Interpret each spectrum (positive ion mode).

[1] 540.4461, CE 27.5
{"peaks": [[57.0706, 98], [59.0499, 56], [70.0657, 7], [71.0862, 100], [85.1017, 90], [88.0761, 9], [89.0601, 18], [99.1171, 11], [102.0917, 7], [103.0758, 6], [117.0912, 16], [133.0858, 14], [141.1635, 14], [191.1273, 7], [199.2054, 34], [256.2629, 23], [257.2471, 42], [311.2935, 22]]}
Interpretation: Ion formula C28H62NO8+; adduct and structure open. Likely class: Organooxygen compounds.
Annotated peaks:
57.0706 = C4H9+
59.0499 = C3H7O+
71.0862 = C5H11+
85.1017 = C6H13+
99.1171 = C7H15+
103.0758 = C5H11O2+
117.0912 = C6H13O2+
141.1635 = C10H21+
191.1273 = C9H19O4+
199.2054 = C13H27O+
256.2629 = C16H34NO+
257.2471 = C16H33O2+

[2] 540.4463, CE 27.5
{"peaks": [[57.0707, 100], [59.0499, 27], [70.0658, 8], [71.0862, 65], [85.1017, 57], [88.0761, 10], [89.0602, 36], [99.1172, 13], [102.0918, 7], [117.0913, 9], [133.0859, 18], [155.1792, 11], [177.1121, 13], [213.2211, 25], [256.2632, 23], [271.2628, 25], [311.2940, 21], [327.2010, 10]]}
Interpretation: Ion formula C28H62NO8+; adduct and structure open. Likely class: Organooxygen compounds.
Annotated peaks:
57.0707 = C4H9+
59.0499 = C3H7O+
71.0862 = C5H11+
85.1017 = C6H13+
99.1172 = C7H15+
117.0913 = C6H13O2+
155.1792 = C11H23+
213.2211 = C14H29O+
256.2632 = C16H34NO+
271.2628 = C17H35O2+
327.2010 = C14H31O8+

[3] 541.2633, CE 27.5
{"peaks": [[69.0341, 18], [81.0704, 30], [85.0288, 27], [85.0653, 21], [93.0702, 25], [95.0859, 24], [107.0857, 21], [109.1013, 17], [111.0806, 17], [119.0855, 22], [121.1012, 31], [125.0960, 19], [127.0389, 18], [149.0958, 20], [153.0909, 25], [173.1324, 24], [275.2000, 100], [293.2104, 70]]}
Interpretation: Ion formula C27H41O11+; adduct and structure open.
Annotated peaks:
69.0341 = C4H5O+
81.0704 = C6H9+
85.0288 = C4H5O2+
85.0653 = C5H9O+
93.0702 = C7H9+
95.0859 = C7H11+
107.0857 = C8H11+
109.1013 = C8H13+
111.0806 = C7H11O+
119.0855 = C9H11+
121.1012 = C9H13+
125.0960 = C8H13O+
127.0389 = C6H7O3+
149.0958 = C10H13O+
153.0909 = C9H13O2+
173.1324 = C13H17+
275.2000 = C18H27O2+
293.2104 = C18H29O3+

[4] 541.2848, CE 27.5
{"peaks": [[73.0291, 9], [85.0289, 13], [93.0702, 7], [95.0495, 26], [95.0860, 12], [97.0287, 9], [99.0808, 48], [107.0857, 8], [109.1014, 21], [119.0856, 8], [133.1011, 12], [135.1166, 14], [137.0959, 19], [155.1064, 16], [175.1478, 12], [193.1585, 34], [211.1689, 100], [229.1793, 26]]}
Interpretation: C24H45O13+; most likely C24H44O13 as [M+H]+. No structure assigned.
Annotated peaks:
73.0291 = C3H5O2+
85.0289 = C4H5O2+
93.0702 = C7H9+
95.0495 = C6H7O+
95.0860 = C7H11+
97.0287 = C5H5O2+
99.0808 = C6H11O+
107.0857 = C8H11+
109.1014 = C8H13+
119.0856 = C9H11+
133.1011 = C10H13+
135.1166 = C10H15+
137.0959 = C9H13O+
155.1064 = C9H15O2+
175.1478 = C13H19+
193.1585 = C13H21O+
211.1689 = C13H23O2+
229.1793 = C13H25O3+

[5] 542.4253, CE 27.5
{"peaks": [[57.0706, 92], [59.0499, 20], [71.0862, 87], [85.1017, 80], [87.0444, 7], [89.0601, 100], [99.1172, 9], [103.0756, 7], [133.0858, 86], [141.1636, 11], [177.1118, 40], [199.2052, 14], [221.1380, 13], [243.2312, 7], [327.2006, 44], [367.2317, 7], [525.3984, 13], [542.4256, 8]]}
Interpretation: C27H60NO9+; most likely C27H56O9 as [M+NH4]+. No structure assigned. Likely class: Organooxygen compounds.
Structure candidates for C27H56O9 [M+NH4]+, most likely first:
CCCCCCCCCCOCC(C)OCCOCCOCCOCCOCCOCCOCCO: 30%
CCCCCCCCCCCOCCOCCOCCOCCOCCOCCOCCOCCO: 18%
CCCCCCCCCCCCOCOCCOCCOCCOCCOCCOCCOCCO: 4%
none of these: 48%
Annotated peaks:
57.0706 = C4H9+
59.0499 = C3H7O+
71.0862 = C5H11+
85.1017 = C6H13+
87.0444 = C4H7O2+
89.0601 = C4H9O2+
99.1172 = C7H15+
103.0756 = C5H11O2+
133.0858 = C6H13O3+
141.1636 = C10H21+
177.1118 = C8H17O4+
199.2052 = C13H27O+
221.1380 = C10H21O5+
243.2312 = C15H31O2+
327.2006 = C14H31O8+
525.3984 = C27H57O9+ (NH3 lost)
542.4256 = C27H60NO9+ precursor

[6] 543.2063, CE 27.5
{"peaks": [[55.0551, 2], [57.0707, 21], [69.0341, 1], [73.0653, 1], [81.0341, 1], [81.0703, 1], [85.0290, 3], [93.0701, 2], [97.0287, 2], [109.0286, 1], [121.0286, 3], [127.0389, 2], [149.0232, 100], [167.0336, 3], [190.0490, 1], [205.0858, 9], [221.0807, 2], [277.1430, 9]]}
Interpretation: Ion formula C25H35O13+; adduct and structure open.
Annotated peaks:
57.0707 = C4H9+
149.0232 = C8H5O3+
205.0858 = C12H13O3+
277.1430 = C16H21O4+

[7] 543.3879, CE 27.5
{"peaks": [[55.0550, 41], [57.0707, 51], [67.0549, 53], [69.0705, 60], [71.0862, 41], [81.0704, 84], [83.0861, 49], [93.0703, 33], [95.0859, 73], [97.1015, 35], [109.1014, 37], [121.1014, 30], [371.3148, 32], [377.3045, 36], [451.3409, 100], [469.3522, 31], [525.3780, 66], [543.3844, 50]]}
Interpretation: Best ion formula, uncertain: C30H55O8+.
Annotated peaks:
55.0550 = C4H7+
57.0707 = C4H9+
67.0549 = C5H7+
69.0705 = C5H9+
71.0862 = C5H11+
81.0704 = C6H9+
83.0861 = C6H11+
93.0703 = C7H9+
95.0859 = C7H11+
97.1015 = C7H13+
109.1014 = C8H13+
121.1014 = C9H13+
371.3148 = C22H43O4+
377.3045 = C24H41O3+
451.3409 = C27H47O5+ (C3H8O3 lost)
469.3522 = C27H49O6+ (C3H6O2 lost)
525.3780 = C30H53O7+ (H2O lost)
543.3844 = C30H55O8+ precursor

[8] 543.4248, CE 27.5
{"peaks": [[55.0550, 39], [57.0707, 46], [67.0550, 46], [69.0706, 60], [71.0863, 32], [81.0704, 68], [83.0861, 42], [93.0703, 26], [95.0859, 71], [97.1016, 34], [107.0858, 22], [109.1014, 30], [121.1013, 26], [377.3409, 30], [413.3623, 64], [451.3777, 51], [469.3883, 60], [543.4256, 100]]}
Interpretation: Formula C31H58O7 ([M+H]+), rings plus double bonds: 3. No structure assigned.
Annotated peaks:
55.0550 = C4H7+
57.0707 = C4H9+
67.0550 = C5H7+
69.0706 = C5H9+
71.0863 = C5H11+
81.0704 = C6H9+
83.0861 = C6H11+
93.0703 = C7H9+
95.0859 = C7H11+
97.1016 = C7H13+
107.0858 = C8H11+
109.1014 = C8H13+
121.1013 = C9H13+
377.3409 = C25H45O2+
413.3623 = C25H49O4+
451.3777 = C28H51O4+ (C3H8O3 lost)
469.3883 = C28H53O5+ (C3H6O2 lost)
543.4256 = C31H59O7+ precursor

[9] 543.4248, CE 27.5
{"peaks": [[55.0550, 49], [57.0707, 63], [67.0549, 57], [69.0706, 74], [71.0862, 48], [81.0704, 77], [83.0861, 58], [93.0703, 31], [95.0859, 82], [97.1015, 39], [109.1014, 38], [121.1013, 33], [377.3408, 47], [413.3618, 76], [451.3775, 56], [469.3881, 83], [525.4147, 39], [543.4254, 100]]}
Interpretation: Formula only (level 4): C31H58O7, [M+H]+.
Annotated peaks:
55.0550 = C4H7+
57.0707 = C4H9+
67.0549 = C5H7+
69.0706 = C5H9+
71.0862 = C5H11+
81.0704 = C6H9+
83.0861 = C6H11+
93.0703 = C7H9+
95.0859 = C7H11+
97.1015 = C7H13+
109.1014 = C8H13+
121.1013 = C9H13+
377.3408 = C25H45O2+
413.3618 = C25H49O4+
451.3775 = C28H51O4+ (C3H8O3 lost)
469.3881 = C28H53O5+ (C3H6O2 lost)
525.4147 = C31H57O6+ (H2O lost)
543.4254 = C31H59O7+ precursor

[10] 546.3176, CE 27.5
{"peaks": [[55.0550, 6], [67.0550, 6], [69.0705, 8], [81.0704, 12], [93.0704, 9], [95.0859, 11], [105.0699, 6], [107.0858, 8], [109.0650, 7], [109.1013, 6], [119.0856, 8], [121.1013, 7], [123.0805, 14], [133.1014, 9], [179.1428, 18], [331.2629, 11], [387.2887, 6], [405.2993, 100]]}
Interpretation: Ion formula C27H49NO8P+; adduct and structure open. Likely class: Glycerophospholipids.
Annotated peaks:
55.0550 = C4H7+
67.0550 = C5H7+
69.0705 = C5H9+
81.0704 = C6H9+
93.0704 = C7H9+
95.0859 = C7H11+
105.0699 = C8H9+
107.0858 = C8H11+
109.0650 = C7H9O+
109.1013 = C8H13+
119.0856 = C9H11+
121.1013 = C9H13+
123.0805 = C8H11O+
133.1014 = C10H13+
179.1428 = C12H19O+
331.2629 = C22H35O2+
387.2887 = C25H39O3+
405.2993 = C25H41O4+

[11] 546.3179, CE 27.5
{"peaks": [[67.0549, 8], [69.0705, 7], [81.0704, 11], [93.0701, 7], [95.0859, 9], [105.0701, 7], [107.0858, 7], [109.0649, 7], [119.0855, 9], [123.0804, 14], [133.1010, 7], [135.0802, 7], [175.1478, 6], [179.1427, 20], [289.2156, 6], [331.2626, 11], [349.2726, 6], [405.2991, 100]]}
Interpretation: Ion formula C27H49NO8P+; adduct and structure open.
Annotated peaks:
67.0549 = C5H7+
69.0705 = C5H9+
81.0704 = C6H9+
93.0701 = C7H9+
95.0859 = C7H11+
105.0701 = C8H9+
107.0858 = C8H11+
109.0649 = C7H9O+
119.0855 = C9H11+
123.0804 = C8H11O+
133.1010 = C10H13+
135.0802 = C9H11O+
175.1478 = C13H19+
179.1427 = C12H19O+
289.2156 = C19H29O2+
331.2626 = C22H35O2+
405.2991 = C25H41O4+

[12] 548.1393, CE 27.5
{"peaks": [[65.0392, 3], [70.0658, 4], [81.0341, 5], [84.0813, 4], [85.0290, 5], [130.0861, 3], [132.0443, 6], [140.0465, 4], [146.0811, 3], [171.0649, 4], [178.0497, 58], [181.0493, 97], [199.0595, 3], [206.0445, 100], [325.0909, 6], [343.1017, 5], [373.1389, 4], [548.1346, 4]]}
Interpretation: The ion is best explained as C25H26NO13+.
Annotated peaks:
81.0341 = C5H5O+
85.0290 = C4H5O2+
178.0497 = C9H8NO3+
181.0493 = C9H9O4+
206.0445 = C10H8NO4+
325.0909 = C15H17O8+
343.1017 = C15H19O9+
548.1346 = C25H26NO13+ precursor

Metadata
Species named by the depositors: Pithecellobium dulce
Instrument: Q Exactive
Study: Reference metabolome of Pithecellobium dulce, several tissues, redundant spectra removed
